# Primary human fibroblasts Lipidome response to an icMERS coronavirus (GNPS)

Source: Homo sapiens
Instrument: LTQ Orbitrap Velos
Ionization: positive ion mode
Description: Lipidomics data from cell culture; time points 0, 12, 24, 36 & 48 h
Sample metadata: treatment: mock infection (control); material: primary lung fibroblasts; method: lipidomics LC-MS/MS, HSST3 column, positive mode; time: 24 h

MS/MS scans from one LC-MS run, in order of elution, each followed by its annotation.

{"spectrum": "F1", "charge_state": "1+", "selected_ion_mz": 864.7964, "rt_sec": 4283, "productMz": [592.536,566.521,578.520,591.533,565.517,95.085,577.518,564.505,109.101,97.101], "h": [999,831,739,440,409,403,368,311,289,179], "label": ["","","","C38H71O4+","C36H69O4+","C7H11+","C37H69O4+","","C8H13+","C7H13+"]}
ID: Lipid: TG 51:1 (C54H102O6, [M+NH4]+).

{"spectrum": "F2", "charge_state": "1+", "selected_ion_mz": 864.7983, "rt_sec": 4292, "productMz": [591.533,565.517,577.518,563.502,579.533,95.085,109.101,605.549,239.236,97.101], "h": [999,743,617,511,329,265,184,145,144,142], "label": ["C38H71O4+","C36H69O4+","C37H69O4+","C36H67O4+","C37H71O4+","C7H11+","C8H13+","C39H73O4+","C16H31O+","C7H13+"]}
ID: Lipid: TG 51:1 (C54H102O6, [M+NH4]+).

{"spectrum": "F3", "charge_state": "1+", "selected_ion_mz": 902.8126, "rt_sec": 4297, "productMz": [603.533,579.533,601.517,95.085,629.548,109.101,121.101,265.252,97.101,135.117], "h": [999,520,453,376,351,240,187,182,175,162], "label": ["C39H71O4+","C37H71O4+","C39H69O4+","C7H11+","C41H73O4+","C8H13+","C9H13+","C18H33O+","C7H13+","C10H15+"]}
ID: [M+NH4]+ of TG 54:3, C57H104O6 (rule-based lipid annotation).

{"spectrum": "F4", "charge_state": "1+", "selected_ion_mz": 980.8579, "rt_sec": 4298, "productMz": [95.085,681.580,577.517,109.101,121.101,707.595,135.117,97.101,605.548,123.117], "h": [999,866,712,693,625,474,464,404,394,391], "label": ["C7H11+","C45H77O4+","C37H69O4+","C8H13+","C9H13+","C47H79O4+","C10H15+","C7H13+","C39H73O4+","C9H15+"]}
ID: Level 3: TG 60:6 | C63H110O6 | [M+NH4]+. Only the total of carbons and double bonds is known.

{"spectrum": "F5", "charge_state": "1+", "selected_ion_mz": 916.8298, "rt_sec": 4299, "productMz": [617.548,95.085,615.532,603.533,109.101,631.564,643.565,97.101,121.101,629.548], "h": [999,548,466,446,426,320,304,290,289,261], "label": ["C40H73O4+","C7H11+","C40H71O4+","C39H71O4+","C8H13+","C41H75O4+","C42H75O4+","C7H13+","C9H13+","C41H73O4+"]}
ID: Lipid: TG 55:3 (C58H106O6, [M+NH4]+).

{"spectrum": "F6", "charge_state": "1+", "selected_ion_mz": 605.5493, "rt_sec": 4313, "productMz": [605.549,95.086,109.101,97.101,123.117,135.117,265.252,121.101,111.117,149.132], "h": [999,395,275,229,164,162,155,146,130,78], "label": ["C39H73O4+ (precursor)","C7H11+","C8H13+","C7H13+","C9H15+","C10H15+","C18H33O+","C9H13+","C8H15+","C11H17+"]}
ID: C39H73O4+; most likely C39H74O5 as [M+H-H2O]+. No structure assigned. Class: Glycerolipids.

{"spectrum": "F7", "charge_state": "1+", "selected_ion_mz": 524.5748, "rt_sec": 4320, "productMz": [524.575,328.357,338.378,370.404,268.300,296.331,282.315,356.388,506.565,300.326], "h": [999,920,301,271,234,229,177,136,110,108], "label": ["C35H74NO+ (precursor)","C21H46NO+","C23H48N+","C24H52NO+","C18H38N+","C20H42N+","C19H40N+","C23H50NO+","C35H72N+","C19H42NO+"]}
ID: Composition C35H74NO+; not identified further.

{"spectrum": "F8", "charge_state": "1+", "selected_ion_mz": 956.8600, "rt_sec": 4324, "productMz": [95.086,657.581,655.564,109.101,659.596,683.595,629.549,605.549,121.101,123.117], "h": [999,919,919,683,675,653,629,475,456,455], "label": ["C7H11+","C43H77O4+","C43H75O4+","C8H13+","C43H79O4+","C45H79O4+","C41H73O4+","C39H73O4+","C9H13+","C9H15+"]}
ID: Lipid: TG 58:4 (C61H110O6, [M+NH4]+).

{"spectrum": "F9", "charge_state": "1+", "selected_ion_mz": 878.8132, "rt_sec": 4327, "productMz": [577.518,605.548,579.532,184.073,95.085,109.101,265.252,123.117,607.563,97.101], "h": [999,855,839,262,215,186,147,131,124,119], "label": ["C37H69O4+","C39H73O4+","C37H71O4+","","C7H11+","C8H13+","C18H33O+","C9H15+","C39H75O4+","C7H13+"]}
ID: [M+NH4]+ of TG 52:1, C55H104O6 (rule-based lipid annotation).

{"spectrum": "F10", "charge_state": "1+", "selected_ion_mz": 892.8292, "rt_sec": 4327, "productMz": [592.536,594.552,606.552,591.533,620.567,95.085,593.547,762.841,109.101,580.536], "h": [999,568,541,445,428,324,266,253,250,237], "label": ["","","","C38H71O4+","","C7H11+","C38H73O4+","C52H108NO+","C8H13+",""]}
ID: Composition C56H110NO6+; not identified further.

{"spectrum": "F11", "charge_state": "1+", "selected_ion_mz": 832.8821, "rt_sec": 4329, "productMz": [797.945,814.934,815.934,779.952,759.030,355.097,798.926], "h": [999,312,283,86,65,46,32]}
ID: Unassigned.

{"spectrum": "F12", "charge_state": "1+", "selected_ion_mz": 594.6539, "rt_sec": 4385, "productMz": [300.326,272.294,594.655,310.347,282.315,356.388,338.378,352.393,340.393,436.487], "h": [999,808,638,236,209,177,142,141,81,79], "label": ["C19H42NO+","C17H38NO+","C40H84NO+ (precursor)","C21H44N+","C19H40N+","C23H50NO+","C23H48N+","C24H50N+","C23H50N+","C30H62N+"]}
ID: Composition C40H84NO+; not identified further.

{"spectrum": "F13", "charge_state": "1+", "selected_ion_mz": 1014.9405, "rt_sec": 4402, "productMz": [687.626,659.596,715.658,95.085,109.101,97.101,293.284,321.314,121.101,135.116], "h": [999,922,411,282,201,169,165,154,134,130], "label": ["C45H83O4+","C43H79O4+","C47H87O4+","C7H11+","C8H13+","C7H13+","C20H37O+","C22H41O+","C9H13+","C10H15+"]}
ID: triacylglycerol; TG 62:3; C65H120O6; [M+NH4]+. Only the total of carbons and double bonds is known.

{"spectrum": "F14", "charge_state": "1+", "selected_ion_mz": 1042.9708, "rt_sec": 4435, "productMz": [687.627,715.657,321.314,95.085,109.101,97.101,135.117,121.101,123.117,293.283], "h": [999,540,170,150,139,112,95,85,80,72], "label": ["C45H83O4+","C47H87O4+","C22H41O+","C7H11+","C8H13+","C7H13+","C10H15+","C9H13+","C9H15+","C20H37O+"]}
ID: C67H128NO6+; most likely C67H124O6 as [M+NH4]+. No structure assigned.

{"spectrum": "F15", "charge_state": "1+", "selected_ion_mz": 369.3514, "rt_sec": 4439, "productMz": [369.351,161.132,147.117,135.117,109.101,175.148,149.132,243.210,259.241,215.179], "h": [999,143,137,108,71,67,64,61,59,58], "label": ["C27H45+ (precursor)","C12H17+","C11H15+","C10H15+","C8H13+","C13H19+","C11H17+","C18H27+","C19H31+","C16H23+"]}
ID: Composition C27H45+; not identified further.

{"spectrum": "F16", "charge_state": "1+", "selected_ion_mz": 369.3513, "rt_sec": 4503, "productMz": [369.351,161.132,147.117,135.117,109.101,243.210,175.148,149.132,259.241,95.085], "h": [999,137,135,108,69,66,66,59,59,57], "label": ["C27H45+ (precursor)","C12H17+","C11H15+","C10H15+","C8H13+","C18H27+","C13H19+","C11H17+","C19H31+","C7H11+"]}
ID: Composition C27H45+; not identified further.

{"spectrum": "F17", "charge_state": "1+", "selected_ion_mz": 369.3510, "rt_sec": 4564, "productMz": [369.351,161.132,147.117,135.117,109.101,243.210,175.148,149.132,259.242,95.086], "h": [999,129,126,106,63,61,60,59,56,51], "label": ["C27H45+ (precursor)","C12H17+","C11H15+","C10H15+","C8H13+","C18H27+","C13H19+","C11H17+","C19H31+","C7H11+"]}
ID: Composition C27H45+; not identified further. Class: Steroids and steroid derivatives.

{"spectrum": "F18", "charge_state": "1+", "selected_ion_mz": 663.4522, "rt_sec": 4588, "productMz": [495.265,551.328,439.202,607.390,356.388], "h": [999,505,179,119,81], "label": ["C30H40O4P+","C34H48O4P+","C26H32O4P+","C38H56O4P+",""]}
ID: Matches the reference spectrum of Tris(2,4-di-tert-butylphenyl)phosphate. Formula C42H63O4P, ion [M+H]+, structure CC(C)(C)c1ccc(OP(=O)(Oc2ccc(C(C)(C)C)cc2C(C)(C)C)Oc2ccc(C(C)(C)C)cc2C(C)(C)C)c(C(C)(C)C)c1.

{"spectrum": "F19", "charge_state": "1+", "selected_ion_mz": 369.3515, "rt_sec": 4636, "productMz": [369.352,147.117,161.132,135.117,109.101,149.132,175.148,95.086,215.179,259.241], "h": [999,304,276,237,186,150,140,136,132,131], "label": ["C27H45+ (precursor)","C11H15+","C12H17+","C10H15+","C8H13+","C11H17+","C13H19+","C7H11+","C16H23+","C19H31+"]}
ID: Composition C27H45+; not identified further.

{"spectrum": "F20", "charge_state": "1+", "selected_ion_mz": 663.4503, "rt_sec": 4844, "productMz": [495.265,551.328,439.203,607.390], "h": [999,497,184,97], "label": ["C30H40O4P+","C34H48O4P+","C26H32O4P+","C38H56O4P+"]}
ID: Level 2: Tris(2,4-di-tert-butylphenyl)phosphate | C42H63O4P | [M+H]+ | CC(C)(C)c1ccc(OP(=O)(Oc2ccc(C(C)(C)C)cc2C(C)(C)C)Oc2ccc(C(C)(C)C)cc2C(C)(C)C)c(C(C)(C)C)c1

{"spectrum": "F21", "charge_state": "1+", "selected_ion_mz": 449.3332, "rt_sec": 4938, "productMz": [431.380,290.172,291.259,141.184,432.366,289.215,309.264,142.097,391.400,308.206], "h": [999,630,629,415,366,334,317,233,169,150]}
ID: No confident match or formula.

{"spectrum": "F22", "charge_state": "1+", "selected_ion_mz": 663.4482, "rt_sec": 4967, "productMz": [495.264,551.327,439.202,607.389], "h": [999,551,177,129], "label": ["C30H40O4P+","C34H48O4P+","C26H32O4P+","C38H56O4P+"]}
ID: [M+H]+, C42H63O4P, CC(C)(C)c1ccc(OP(=O)(Oc2ccc(C(C)(C)C)cc2C(C)(C)C)Oc2ccc(C(C)(C)C)cc2C(C)(C)C)c(C(C)(C)C)c1, Tris(2,4-di-tert-butylphenyl)phosphate [level 2]

{"spectrum": "F23", "charge_state": "1+", "selected_ion_mz": 235.2378, "rt_sec": 5027, "productMz": [118.122,179.106], "h": [999,94], "label": ["C6H16NO+",""]}
ID: Composition C12H31N2O2+; not identified further.

{"spectrum": "F24", "charge_state": "1+", "selected_ion_mz": 235.2376, "rt_sec": 5094, "productMz": [118.122,179.106], "h": [999,119], "label": ["C6H16NO+",""]}
ID: Composition C12H31N2O2+; not identified further.

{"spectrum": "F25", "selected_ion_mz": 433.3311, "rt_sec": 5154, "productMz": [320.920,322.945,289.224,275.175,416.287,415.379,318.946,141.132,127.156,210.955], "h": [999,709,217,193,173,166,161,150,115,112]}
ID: Unknown.

{"spectrum": "F26", "charge_state": "1+", "selected_ion_mz": 235.2379, "rt_sec": 5161, "productMz": [118.123,179.106], "h": [999,83], "label": ["C6H16NO+",""]}
ID: Composition C12H31N2O2+; not identified further.

{"spectrum": "F27", "charge_state": "1+", "selected_ion_mz": 235.2377, "rt_sec": 5228, "productMz": [118.122,179.106], "h": [999,119], "label": ["C6H16NO+",""]}
ID: Composition C12H31N2O2+; not identified further.

{"spectrum": "F28", "charge_state": "1+", "selected_ion_mz": 235.2376, "rt_sec": 5303, "productMz": [118.123,179.106,217.195], "h": [999,120,33], "label": ["C6H16NO+","",""]}
ID: Composition C12H31N2O2+; not identified further.

{"spectrum": "F29", "charge_state": "1+", "selected_ion_mz": 235.2363, "rt_sec": 5366, "productMz": [118.122,179.106,217.194], "h": [999,108,30], "label": ["C6H16NO+","",""]}
ID: Composition C12H31N2O2+; not identified further.
